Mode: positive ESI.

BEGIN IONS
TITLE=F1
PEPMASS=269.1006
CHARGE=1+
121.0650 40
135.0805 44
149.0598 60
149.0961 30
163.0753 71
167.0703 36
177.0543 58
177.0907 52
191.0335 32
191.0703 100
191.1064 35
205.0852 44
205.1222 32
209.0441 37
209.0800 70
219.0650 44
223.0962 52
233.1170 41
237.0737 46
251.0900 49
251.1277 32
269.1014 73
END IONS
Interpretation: Ion formula C13H17O6+; adduct and structure open. Confidence 1.00. RT 196 s.
Peak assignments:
  121.0650 = C8H9O+
  135.0805 = C9H11O+
  149.0598 = C9H9O2+
  149.0961 = C10H13O+
  163.0753 = C10H11O2+
  167.0703 = C9H11O3+
  177.0543 = C10H9O3+ (loss of C3H8O3)
  177.0907 = C11H13O2+ (loss of C2H4O4)
  191.0335 = C10H7O4+ (loss of C3H10O2)
  191.0703 = C11H11O3+ (loss of C2H6O3)
  191.1064 = C12H15O2+ (loss of CH2O4)
  209.0441 = C10H9O5+ (loss of C3H8O)
  219.0650 = C12H11O4+ (loss of CH6O2)
  223.0962 = C12H15O4+ (loss of CH2O2)
  269.1014 = C13H17O6+ precursor

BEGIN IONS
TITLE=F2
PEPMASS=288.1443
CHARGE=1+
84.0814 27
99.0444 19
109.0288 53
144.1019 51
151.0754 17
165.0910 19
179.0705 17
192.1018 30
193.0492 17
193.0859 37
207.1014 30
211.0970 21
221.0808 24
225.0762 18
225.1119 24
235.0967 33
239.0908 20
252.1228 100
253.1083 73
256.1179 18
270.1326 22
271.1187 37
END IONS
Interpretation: Ion formula C13H22NO6+; adduct and structure open. Confidence 1.00. RT 198 s.
Peak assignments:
  99.0444 = C5H7O2+
  109.0288 = C6H5O2+
  151.0754 = C9H11O2+
  165.0910 = C10H13O2+
  179.0705 = C10H11O3+
  192.1018 = C11H14NO2+ (loss of C2H8O4)
  193.0492 = C10H9O4+ (loss of C3H13NO2)
  193.0859 = C11H13O3+ (loss of C2H9NO3)
  207.1014 = C12H15O3+ (loss of CH7NO3)
  211.0970 = C11H15O4+ (loss of C2H7NO2)
  221.0808 = C12H13O4+ (loss of CH9NO2)
  225.0762 = C11H13O5+ (loss of C2H9NO)
  225.1119 = C12H17O4+ (loss of CH5NO2)
  235.0967 = C13H15O4+ (loss of 2 H2O + NH3)
  239.0908 = C12H15O5+ (loss of CH7NO)
  252.1228 = C13H18NO4+ (loss of 2 H2O)
  253.1083 = C13H17O5+ (loss of H2O + NH3)
  256.1179 = C12H18NO5+ (loss of CH4O)
  271.1187 = C13H19O6+ (loss of NH3)

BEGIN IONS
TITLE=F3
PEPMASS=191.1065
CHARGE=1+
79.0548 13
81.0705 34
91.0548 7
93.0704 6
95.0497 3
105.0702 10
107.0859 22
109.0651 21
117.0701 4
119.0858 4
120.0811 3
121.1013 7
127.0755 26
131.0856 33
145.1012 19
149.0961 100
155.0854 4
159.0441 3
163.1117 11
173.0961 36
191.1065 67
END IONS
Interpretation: Ion formula C12H15O2+; adduct and structure open. Confidence 1.00. Possibly an in-source product of F1. RT 198 s.
Peak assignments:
  79.0548 = C6H7+
  81.0705 = C6H9+
  91.0548 = C7H7+
  93.0704 = C7H9+ (loss of C5H6O2)
  105.0702 = C8H9+ (loss of C4H6O2)
  107.0859 = C8H11+ (loss of C4H4O2)
  109.0651 = C7H9O+ (loss of C5H6O)
  117.0701 = C9H9+ (loss of C3H6O2)
  119.0858 = C9H11+ (loss of C3H4O2)
  121.1013 = C9H13+ (loss of C3H2O2)
  127.0755 = C7H11O2+ (loss of C5H4)
  131.0856 = C10H11+ (loss of C2H4O2)
  145.1012 = C11H13+ (loss of CH2O2)
  149.0961 = C10H13O+ (loss of C2H2O)
  155.0854 = C12H11+ (loss of 2 H2O)
  163.1117 = C11H15O+ (loss of CO)
  173.0961 = C12H13O+ (loss of H2O)
  191.1065 = C12H15O2+ precursor

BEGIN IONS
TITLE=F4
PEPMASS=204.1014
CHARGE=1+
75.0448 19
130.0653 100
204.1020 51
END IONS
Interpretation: Ion formula C12H14NO2+; adduct and structure open. Confidence 0.92. RT 199 s.
Peak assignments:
  75.0448 = C3H7O2+
  130.0653 = C9H8N+ (loss of C3H6O2)
  204.1020 = C12H14NO2+ precursor

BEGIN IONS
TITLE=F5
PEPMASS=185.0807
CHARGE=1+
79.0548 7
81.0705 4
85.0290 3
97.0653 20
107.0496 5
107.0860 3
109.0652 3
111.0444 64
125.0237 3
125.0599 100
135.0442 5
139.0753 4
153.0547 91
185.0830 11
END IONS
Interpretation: Ion formula C9H13O4+; adduct and structure open. Confidence 1.00. RT 200 s.
Peak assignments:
  79.0548 = C6H7+
  97.0653 = C6H9O+ (loss of C3H4O3)
  107.0496 = C7H7O+ (loss of C2H6O3)
  111.0444 = C6H7O2+ (loss of C3H6O2)
  125.0599 = C7H9O2+ (loss of C2H4O2)
  135.0442 = C8H7O2+ (loss of CH6O2)
  153.0547 = C8H9O3+ (loss of CH4O)
  185.0830 = C9H13O4+ precursor

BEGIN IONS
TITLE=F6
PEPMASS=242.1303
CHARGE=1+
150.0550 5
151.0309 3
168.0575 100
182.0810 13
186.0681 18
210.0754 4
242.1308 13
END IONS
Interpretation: C13H20ClNO, seen as [M+H]+; assigned to threo-Dihydrobupropion, CC(NC(C)(C)C)C(O)c1cccc(Cl)c1. Class: Benzene and substituted derivatives. Confidence 0.91. RT 201 s.
Peak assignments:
  168.0575 = C9H11ClN+ (loss of C4H10O)
  186.0681 = C9H13ClNO+ (loss of C4H8)
  242.1308 = C13H21ClNO+ precursor
Possible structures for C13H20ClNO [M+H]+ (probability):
  threo-Dihydrobupropion, CC(NC(C)(C)C)C(O)c1cccc(Cl)c1 (91%)
  other (9%)

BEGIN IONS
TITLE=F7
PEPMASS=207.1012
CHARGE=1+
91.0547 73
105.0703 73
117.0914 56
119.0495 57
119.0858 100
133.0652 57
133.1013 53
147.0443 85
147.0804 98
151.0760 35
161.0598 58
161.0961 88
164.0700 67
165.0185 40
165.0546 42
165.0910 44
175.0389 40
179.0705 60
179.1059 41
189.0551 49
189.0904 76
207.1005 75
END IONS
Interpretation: Ion formula C12H15O3+; adduct and structure open. Confidence 0.99. Possibly an in-source product of F2. RT 201 s.
Peak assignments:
  91.0547 = C7H7+
  105.0703 = C8H9+
  119.0495 = C8H7O+ (loss of C4H8O2)
  119.0858 = C9H11+ (loss of C3H4O3)
  133.0652 = C9H9O+ (loss of C3H6O2)
  133.1013 = C10H13+ (loss of C2H2O3)
  147.0443 = C9H7O2+ (loss of C3H8O)
  147.0804 = C10H11O+ (loss of C2H4O2)
  151.0760 = C9H11O2+ (loss of C3H4O)
  161.0598 = C10H9O2+ (loss of C2H6O)
  161.0961 = C11H13O+ (loss of CH2O2)
  165.0546 = C9H9O3+ (loss of C3H6)
  165.0910 = C10H13O2+ (loss of C2H2O)
  179.0705 = C10H11O3+ (loss of C2H4)
  207.1005 = C12H15O3+ precursor

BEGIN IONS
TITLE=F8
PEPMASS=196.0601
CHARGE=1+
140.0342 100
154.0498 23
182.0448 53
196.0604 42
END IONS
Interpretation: Ion formula C9H10NO4+; adduct and structure open. Class: Pyridines and derivatives. Confidence 1.00. RT 209 s.
Peak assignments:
  140.0342 = C6H6NO3+ (loss of C3H4O)
  154.0498 = C7H8NO3+ (loss of C2H2O)
  182.0448 = C8H8NO4+ (loss of CH2)
  196.0604 = C9H10NO4+ precursor

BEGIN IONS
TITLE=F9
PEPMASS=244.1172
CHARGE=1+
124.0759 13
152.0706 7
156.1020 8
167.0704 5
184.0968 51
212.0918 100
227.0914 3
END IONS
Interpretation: Ion C11H18NO5+, likely [M+H]+ of C11H17NO5; structure open. Class: Carboxylic acids and derivatives. Confidence 0.97. RT 209 s.
Peak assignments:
  124.0759 = C7H10NO+
  152.0706 = C8H10NO2+ (loss of C3H8O3)
  156.1020 = C8H14NO2+ (loss of C3H4O3)
  167.0704 = C9H11O3+ (loss of C2H7NO2)
  184.0968 = C9H14NO3+ (loss of C2H4O2)
  212.0918 = C10H14NO4+ (loss of CH4O)

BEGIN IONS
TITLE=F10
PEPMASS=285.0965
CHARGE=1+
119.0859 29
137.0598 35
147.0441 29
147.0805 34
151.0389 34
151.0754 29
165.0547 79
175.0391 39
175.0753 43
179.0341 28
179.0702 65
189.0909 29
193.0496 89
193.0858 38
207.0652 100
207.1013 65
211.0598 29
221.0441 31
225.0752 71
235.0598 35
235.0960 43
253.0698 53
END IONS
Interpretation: Ion formula C13H17O7+; adduct and structure open. Confidence 1.00. RT 209 s.
Peak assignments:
  119.0859 = C9H11+
  137.0598 = C8H9O2+
  147.0441 = C9H7O2+
  147.0805 = C10H11O+
  151.0389 = C8H7O3+
  151.0754 = C9H11O2+
  165.0547 = C9H9O3+
  175.0391 = C10H7O3+
  175.0753 = C11H11O2+
  179.0341 = C9H7O4+
  179.0702 = C10H11O3+
  189.0909 = C12H13O2+ (loss of CH4O5)
  193.0496 = C10H9O4+ (loss of C3H8O3)
  193.0858 = C11H13O3+ (loss of C2H4O4)
  207.0652 = C11H11O4+ (loss of C2H6O3)
  207.1013 = C12H15O3+ (loss of CH2O4)
  211.0598 = C10H11O5+ (loss of C3H6O2)
  221.0441 = C11H9O5+ (loss of C2H8O2)
  225.0752 = C11H13O5+ (loss of C2H4O2)
  235.0598 = C12H11O5+ (loss of CH6O2)

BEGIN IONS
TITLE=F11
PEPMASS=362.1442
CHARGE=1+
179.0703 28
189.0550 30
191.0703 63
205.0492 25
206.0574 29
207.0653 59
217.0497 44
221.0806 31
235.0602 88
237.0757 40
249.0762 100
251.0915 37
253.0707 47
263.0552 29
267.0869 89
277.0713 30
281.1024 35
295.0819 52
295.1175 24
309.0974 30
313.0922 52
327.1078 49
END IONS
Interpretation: Ion C15H24NO9+, likely [M+NH4]+ of C15H20O9; structure open. Confidence 0.94. RT 210 s.
Peak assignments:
  179.0703 = C10H11O3+
  189.0550 = C11H9O3+
  191.0703 = C11H11O3+
  217.0497 = C12H9O4+
  221.0806 = C12H13O4+
  235.0602 = C12H11O5+
  237.0757 = C12H13O5+
  249.0762 = C13H13O5+
  251.0915 = C13H15O5+
  253.0707 = C12H13O6+
  263.0552 = C13H11O6+ (loss of C2H13NO3)
  267.0869 = C13H15O6+ (loss of C2H9NO3)
  277.0713 = C14H13O6+ (loss of CH11NO3)
  281.1024 = C14H17O6+ (loss of CH7NO3)
  295.0819 = C14H15O7+ (loss of CH9NO2)
  309.0974 = C15H17O7+ (loss of 2 H2O + NH3)
  313.0922 = C14H17O8+ (loss of CH7NO)
  327.1078 = C15H19O8+ (loss of H2O + NH3)

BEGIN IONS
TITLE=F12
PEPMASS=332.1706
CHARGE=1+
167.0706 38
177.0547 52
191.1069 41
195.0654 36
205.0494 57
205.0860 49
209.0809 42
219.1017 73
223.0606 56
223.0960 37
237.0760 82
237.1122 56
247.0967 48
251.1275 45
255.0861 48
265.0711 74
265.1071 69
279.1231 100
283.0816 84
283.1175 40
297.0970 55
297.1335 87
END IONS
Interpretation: Ion C15H26NO7+, likely [M+NH4]+ of C15H22O7; structure open. Confidence 0.95. RT 216 s.
Peak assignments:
  167.0706 = C9H11O3+
  177.0547 = C10H9O3+
  191.1069 = C12H15O2+
  205.0860 = C12H13O3+
  219.1017 = C13H15O3+
  223.0960 = C12H15O4+
  237.0760 = C12H13O5+ (loss of C3H13NO2)
  237.1122 = C13H17O4+ (loss of C2H9NO3)
  247.0967 = C14H15O4+ (loss of CH11NO3)
  251.1275 = C14H19O4+ (loss of CH7NO3)
  255.0861 = C12H15O6+ (loss of C3H11NO)
  265.1071 = C14H17O5+ (loss of CH9NO2)
  279.1231 = C15H19O5+ (loss of 2 H2O + NH3)
  283.1175 = C14H19O6+ (loss of CH7NO)
  297.1335 = C15H21O6+ (loss of H2O + NH3)
Possible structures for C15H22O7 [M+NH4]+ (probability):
  COC(=O)C(C)C1CCC(=O)C2CCC3(C)OOC21C(O)O3 (18%)
  other (82%)

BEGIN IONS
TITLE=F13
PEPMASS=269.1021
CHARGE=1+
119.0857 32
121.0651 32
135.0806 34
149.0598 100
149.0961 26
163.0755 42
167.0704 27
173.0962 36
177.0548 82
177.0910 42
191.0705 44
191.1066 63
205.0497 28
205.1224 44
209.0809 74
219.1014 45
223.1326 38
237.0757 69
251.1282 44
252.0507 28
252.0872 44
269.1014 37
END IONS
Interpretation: Ion formula C13H17O6+; adduct and structure open. Confidence 1.00. RT 218 s.
Peak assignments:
  119.0857 = C9H11+
  121.0651 = C8H9O+
  135.0806 = C9H11O+
  149.0598 = C9H9O2+
  149.0961 = C10H13O+
  163.0755 = C10H11O2+
  167.0704 = C9H11O3+
  173.0962 = C12H13O+ (loss of CH4O5)
  177.0548 = C10H9O3+ (loss of C3H8O3)
  177.0910 = C11H13O2+ (loss of C2H4O4)
  191.0705 = C11H11O3+ (loss of C2H6O3)
  191.1066 = C12H15O2+ (loss of CH2O4)
  205.0497 = C11H9O4+ (loss of C2H8O2)
  209.0809 = C11H13O4+ (loss of C2H4O2)
  237.0757 = C12H13O5+ (loss of CH4O)
  269.1014 = C13H17O6+ precursor

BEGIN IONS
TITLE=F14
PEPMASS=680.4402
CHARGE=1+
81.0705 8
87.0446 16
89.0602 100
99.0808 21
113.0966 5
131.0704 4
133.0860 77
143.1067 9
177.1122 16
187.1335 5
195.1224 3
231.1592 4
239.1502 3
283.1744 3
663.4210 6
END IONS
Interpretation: Ion C30H66NO15+, likely [M+NH4]+ of C30H62O15; structure open. Class: Organooxygen compounds. Confidence 0.98. RT 220 s.
Peak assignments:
  81.0705 = C6H9+
  87.0446 = C4H7O2+
  89.0602 = C4H9O2+
  99.0808 = C6H11O+
  113.0966 = C7H13O+
  131.0704 = C6H11O3+
  133.0860 = C6H13O3+
  143.1067 = C8H15O2+
  177.1122 = C8H17O4+
  187.1335 = C10H19O3+
  231.1592 = C12H23O4+
  663.4210 = C30H63O15+ (loss of NH3)
Possible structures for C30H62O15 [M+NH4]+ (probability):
  CCC(COCCOCCOCCOCCO)(COCCOCCOCCOCCO)COCCOCCOCCOCCO (in silico) (10%)
  OCCOCCOCCOCCOCCOCCOCCCCOCCOCCOCCOCCOCCOCCOCCO (4%)
  other (86%)

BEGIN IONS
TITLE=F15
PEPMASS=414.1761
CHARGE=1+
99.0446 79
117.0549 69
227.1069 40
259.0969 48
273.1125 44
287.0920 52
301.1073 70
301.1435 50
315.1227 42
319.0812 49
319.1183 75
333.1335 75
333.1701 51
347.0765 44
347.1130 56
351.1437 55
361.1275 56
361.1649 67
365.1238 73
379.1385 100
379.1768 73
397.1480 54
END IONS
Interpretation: Ion formula C19H28NO9+; adduct and structure open. Confidence 0.99. RT 221 s.
Peak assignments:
  99.0446 = C5H7O2+
  117.0549 = C5H9O3+
  227.1069 = C15H15O2+
  273.1125 = C16H17O4+
  287.0920 = C16H15O5+
  301.1073 = C17H17O5+
  301.1435 = C18H21O4+
  315.1227 = C18H19O5+ (loss of CH9NO4)
  319.0812 = C16H15O7+ (loss of C3H13NO2)
  319.1183 = C17H19O6+ (loss of C2H9NO3)
  333.1335 = C18H21O6+ (loss of CH7NO3)
  347.1130 = C18H19O7+ (loss of CH9NO2)
  351.1437 = C18H23O7+ (loss of CH5NO2)
  361.1275 = C19H21O7+ (loss of 2 H2O + NH3)
  365.1238 = C18H21O8+ (loss of CH7NO)
  379.1385 = C19H23O8+ (loss of H2O + NH3)

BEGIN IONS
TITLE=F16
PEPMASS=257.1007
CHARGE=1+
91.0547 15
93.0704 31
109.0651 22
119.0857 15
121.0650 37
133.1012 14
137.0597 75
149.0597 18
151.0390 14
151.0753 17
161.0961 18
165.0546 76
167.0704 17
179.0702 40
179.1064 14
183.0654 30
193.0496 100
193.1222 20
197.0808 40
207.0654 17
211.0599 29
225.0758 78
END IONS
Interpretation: Ion C12H17O6+, likely [M+H]+ of C12H16O6; structure open. Confidence 0.98. RT 222 s.
Peak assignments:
  91.0547 = C7H7+
  93.0704 = C7H9+
  109.0651 = C7H9O+
  119.0857 = C9H11+
  121.0650 = C8H9O+
  133.1012 = C10H13+
  137.0597 = C8H9O2+
  149.0597 = C9H9O2+
  151.0390 = C8H7O3+
  151.0753 = C9H11O2+
  161.0961 = C11H13O+ (loss of CH4O5)
  165.0546 = C9H9O3+ (loss of C3H8O3)
  167.0704 = C9H11O3+ (loss of C3H6O3)
  179.0702 = C10H11O3+ (loss of C2H6O3)
  179.1064 = C11H15O2+ (loss of CH2O4)
  183.0654 = C9H11O4+ (loss of C3H6O2)
  193.0496 = C10H9O4+ (loss of C2H8O2)
  197.0808 = C10H13O4+ (loss of C2H4O2)
  207.0654 = C11H11O4+ (loss of CH6O2)
  211.0599 = C10H11O5+ (loss of C2H6O)
  225.0758 = C11H13O5+ (loss of CH4O)

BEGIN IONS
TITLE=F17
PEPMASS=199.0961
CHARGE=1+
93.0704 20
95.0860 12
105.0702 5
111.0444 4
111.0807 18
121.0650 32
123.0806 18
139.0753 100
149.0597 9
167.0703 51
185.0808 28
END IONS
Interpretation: Ion C10H15O4+, likely [M+H]+ of C10H14O4; structure open. Confidence 0.95. RT 225 s.
Peak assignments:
  93.0704 = C7H9+
  95.0860 = C7H11+
  105.0702 = C8H9+ (loss of C2H6O4)
  111.0807 = C7H11O+ (loss of C3H4O3)
  121.0650 = C8H9O+ (loss of C2H6O3)
  123.0806 = C8H11O+ (loss of C2H4O3)
  139.0753 = C8H11O2+ (loss of C2H4O2)
  149.0597 = C9H9O2+ (loss of CH6O2)
  167.0703 = C9H11O3+ (loss of CH4O)
  185.0808 = C9H13O4+ (loss of CH2)

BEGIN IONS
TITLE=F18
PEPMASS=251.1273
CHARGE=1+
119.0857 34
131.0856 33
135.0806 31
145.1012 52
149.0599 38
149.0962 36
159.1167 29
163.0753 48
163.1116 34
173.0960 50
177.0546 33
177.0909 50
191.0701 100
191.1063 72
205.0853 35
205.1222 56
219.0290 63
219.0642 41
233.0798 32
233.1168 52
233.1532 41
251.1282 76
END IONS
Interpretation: Ion formula C14H19O4+; adduct and structure open. Confidence 0.99. RT 226 s.
Peak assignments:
  119.0857 = C9H11+
  131.0856 = C10H11+
  135.0806 = C9H11O+
  145.1012 = C11H13+
  149.0599 = C9H9O2+
  149.0962 = C10H13O+
  159.1167 = C12H15+ (loss of C2H4O4)
  163.0753 = C10H11O2+ (loss of C4H8O2)
  163.1116 = C11H15O+ (loss of C3H4O3)
  173.0960 = C12H13O+ (loss of C2H6O3)
  177.0546 = C10H9O3+ (loss of C4H10O)
  177.0909 = C11H13O2+ (loss of C3H6O2)
  191.0701 = C11H11O3+ (loss of C3H8O)
  191.1063 = C12H15O2+ (loss of C2H4O2)
  205.0853 = C12H13O3+ (loss of C2H6O)
  205.1222 = C13H17O2+ (loss of CH2O2)
  233.1168 = C14H17O3+ (loss of H2O)
  251.1282 = C14H19O4+ precursor

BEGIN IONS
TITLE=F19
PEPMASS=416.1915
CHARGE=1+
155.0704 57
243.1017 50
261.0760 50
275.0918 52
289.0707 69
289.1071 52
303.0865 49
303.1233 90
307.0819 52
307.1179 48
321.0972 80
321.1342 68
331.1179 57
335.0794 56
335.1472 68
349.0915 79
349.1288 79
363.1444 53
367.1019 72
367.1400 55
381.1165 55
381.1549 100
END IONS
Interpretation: Ion C19H30NO9+, likely [M+NH4]+ of C19H26O9; structure open. Confidence 0.90. RT 226 s.
Peak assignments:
  155.0704 = C8H11O3+
  289.1071 = C16H17O5+
  303.0865 = C16H15O6+
  303.1233 = C17H19O5+
  307.1179 = C16H19O6+
  321.0972 = C16H17O7+ (loss of C3H13NO2)
  321.1342 = C17H21O6+ (loss of C2H9NO3)
  331.1179 = C18H19O6+ (loss of CH11NO3)
  349.1288 = C18H21O7+ (loss of CH9NO2)
  363.1444 = C19H23O7+ (loss of 2 H2O + NH3)
  367.1400 = C18H23O8+ (loss of CH7NO)
  381.1549 = C19H25O8+ (loss of H2O + NH3)

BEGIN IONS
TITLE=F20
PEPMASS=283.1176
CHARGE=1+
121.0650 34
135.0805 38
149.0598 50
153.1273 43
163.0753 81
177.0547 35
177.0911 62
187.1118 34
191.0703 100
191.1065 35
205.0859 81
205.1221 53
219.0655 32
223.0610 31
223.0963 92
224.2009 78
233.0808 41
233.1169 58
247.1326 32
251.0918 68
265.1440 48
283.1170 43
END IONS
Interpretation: Ion formula C14H19O6+; adduct and structure open. Confidence 1.00. RT 227 s.
Peak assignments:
  121.0650 = C8H9O+
  135.0805 = C9H11O+
  149.0598 = C9H9O2+
  153.1273 = C10H17O+
  163.0753 = C10H11O2+
  177.0547 = C10H9O3+
  177.0911 = C11H13O2+
  187.1118 = C13H15O+ (loss of CH4O5)
  191.0703 = C11H11O3+ (loss of C3H8O3)
  191.1065 = C12H15O2+ (loss of C2H4O4)
  205.0859 = C12H13O3+ (loss of C2H6O3)
  205.1221 = C13H17O2+ (loss of CH2O4)
  219.0655 = C12H11O4+ (loss of C2H8O2)
  223.0610 = C11H11O5+ (loss of C3H8O)
  223.0963 = C12H15O4+ (loss of C2H4O2)
  233.0808 = C13H13O4+ (loss of CH6O2)
  251.0918 = C13H15O5+ (loss of CH4O)
  283.1170 = C14H19O6+ precursor

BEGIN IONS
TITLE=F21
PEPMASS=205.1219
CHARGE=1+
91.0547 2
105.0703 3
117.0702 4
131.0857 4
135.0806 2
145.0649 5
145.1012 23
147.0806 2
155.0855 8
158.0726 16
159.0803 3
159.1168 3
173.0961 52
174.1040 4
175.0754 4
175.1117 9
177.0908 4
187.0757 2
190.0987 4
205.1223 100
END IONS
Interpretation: Ion formula C13H17O2+; adduct and structure open. Confidence 1.00. May be an in-source fragment of F20. RT 231 s.
Peak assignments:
  105.0703 = C8H9+
  117.0702 = C9H9+ (loss of C4H8O2)
  131.0857 = C10H11+ (loss of C3H6O2)
  145.0649 = C10H9O+ (loss of C3H8O)
  145.1012 = C11H13+ (loss of C2H4O2)
  155.0855 = C12H11+ (loss of CH6O2)
  158.0726 = C11H10O+•
  159.0803 = C11H11O+ (loss of C2H6O)
  159.1168 = C12H15+ (loss of CH2O2)
  173.0961 = C12H13O+ (loss of CH4O)
  175.0754 = C11H11O2+ (loss of C2H6)
  175.1117 = C12H15O+ (loss of CH2O)
  177.0908 = C11H13O2+ (loss of C2H4)
  205.1223 = C13H17O2+ precursor

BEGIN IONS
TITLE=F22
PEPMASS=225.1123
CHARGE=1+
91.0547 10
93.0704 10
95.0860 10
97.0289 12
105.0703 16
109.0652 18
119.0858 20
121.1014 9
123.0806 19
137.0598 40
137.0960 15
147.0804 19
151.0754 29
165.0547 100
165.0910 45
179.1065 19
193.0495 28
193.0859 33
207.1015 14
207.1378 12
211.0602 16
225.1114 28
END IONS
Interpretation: Ion C12H17O4+, likely [M+H]+ of C12H16O4; structure open. Confidence 0.71. RT 236 s.
Peak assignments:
  91.0547 = C7H7+
  93.0704 = C7H9+
  95.0860 = C7H11+
  97.0289 = C5H5O2+
  105.0703 = C8H9+
  109.0652 = C7H9O+
  119.0858 = C9H11+
  121.1014 = C9H13+
  123.0806 = C8H11O+
  137.0598 = C8H9O2+ (loss of C4H8O2)
  137.0960 = C9H13O+ (loss of C3H4O3)
  147.0804 = C10H11O+ (loss of C2H6O3)
  151.0754 = C9H11O2+ (loss of C3H6O2)
  165.0547 = C9H9O3+ (loss of C3H8O)
  165.0910 = C10H13O2+ (loss of C2H4O2)
  179.1065 = C11H15O2+ (loss of CH2O2)
  193.0859 = C11H13O3+ (loss of CH4O)
  207.1015 = C12H15O3+ (loss of H2O)
  225.1114 = C12H17O4+ precursor

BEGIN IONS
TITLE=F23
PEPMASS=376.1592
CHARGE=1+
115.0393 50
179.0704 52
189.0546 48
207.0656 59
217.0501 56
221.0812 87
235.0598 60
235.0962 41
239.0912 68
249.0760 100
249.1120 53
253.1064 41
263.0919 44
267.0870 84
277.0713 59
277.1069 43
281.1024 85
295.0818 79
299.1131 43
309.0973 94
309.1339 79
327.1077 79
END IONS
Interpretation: Ion C16H26NO9+, likely [M+NH4]+ of C16H22O9; structure open. Confidence 0.99. RT 237 s.
Peak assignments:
  115.0393 = C5H7O3+
  179.0704 = C10H11O3+
  189.0546 = C11H9O3+
  235.0962 = C13H15O4+
  239.0912 = C12H15O5+
  249.0760 = C13H13O5+
  249.1120 = C14H17O4+
  253.1064 = C13H17O5+
  263.0919 = C14H15O5+
  267.0870 = C13H15O6+
  277.0713 = C14H13O6+ (loss of C2H13NO3)
  277.1069 = C15H17O5+ (loss of CH9NO4)
  281.1024 = C14H17O6+ (loss of C2H9NO3)
  295.0818 = C14H15O7+ (loss of C2H11NO2)
  299.1131 = C14H19O7+ (loss of C2H7NO2)
  309.0973 = C15H17O7+ (loss of CH9NO2)
  327.1077 = C15H19O8+ (loss of CH7NO)

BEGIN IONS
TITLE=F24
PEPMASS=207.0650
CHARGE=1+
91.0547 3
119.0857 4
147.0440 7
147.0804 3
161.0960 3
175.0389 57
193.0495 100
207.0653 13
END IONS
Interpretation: Level 3: related to the [M+H-H2O]+ ion of IsoFerulic acid, COc1ccc(C=CC(=O)O)cc1O, with +CH2O (+30.0106 Da). 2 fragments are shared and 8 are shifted. Ion formula C11H11O4+. The formula is firmer than the structure. RT 241 s.
Peak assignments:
  147.0440 = C9H7O2+ (loss of C2H4O2)
  175.0389 = C10H7O3+ (loss of CH4O)
  193.0495 = C10H9O4+ (loss of CH2)
  207.0653 = C11H11O4+ precursor

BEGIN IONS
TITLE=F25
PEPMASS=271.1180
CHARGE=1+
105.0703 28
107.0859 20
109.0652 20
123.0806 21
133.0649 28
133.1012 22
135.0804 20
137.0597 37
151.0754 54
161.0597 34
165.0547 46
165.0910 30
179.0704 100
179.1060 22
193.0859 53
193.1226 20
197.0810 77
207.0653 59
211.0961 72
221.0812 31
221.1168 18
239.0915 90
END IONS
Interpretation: Ion C13H19O6+, likely [M+H]+ of C13H18O6; structure open. Confidence 0.95. RT 244 s.
Peak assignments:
  105.0703 = C8H9+
  107.0859 = C8H11+
  109.0652 = C7H9O+
  123.0806 = C8H11O+
  133.0649 = C9H9O+
  133.1012 = C10H13+
  135.0804 = C9H11O+
  137.0597 = C8H9O2+
  151.0754 = C9H11O2+
  161.0597 = C10H9O2+
  165.0547 = C9H9O3+
  165.0910 = C10H13O2+
  179.0704 = C10H11O3+ (loss of C3H8O3)
  193.0859 = C11H13O3+ (loss of C2H6O3)
  193.1226 = C12H17O2+ (loss of CH2O4)
  197.0810 = C10H13O4+ (loss of C3H6O2)
  207.0653 = C11H11O4+ (loss of C2H8O2)
  211.0961 = C11H15O4+ (loss of C2H4O2)
  221.0812 = C12H13O4+ (loss of CH6O2)
  239.0915 = C12H15O5+ (loss of CH4O)

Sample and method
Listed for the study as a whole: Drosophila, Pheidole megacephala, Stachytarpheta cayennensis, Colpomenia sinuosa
Instrument: Q Exactive
Method: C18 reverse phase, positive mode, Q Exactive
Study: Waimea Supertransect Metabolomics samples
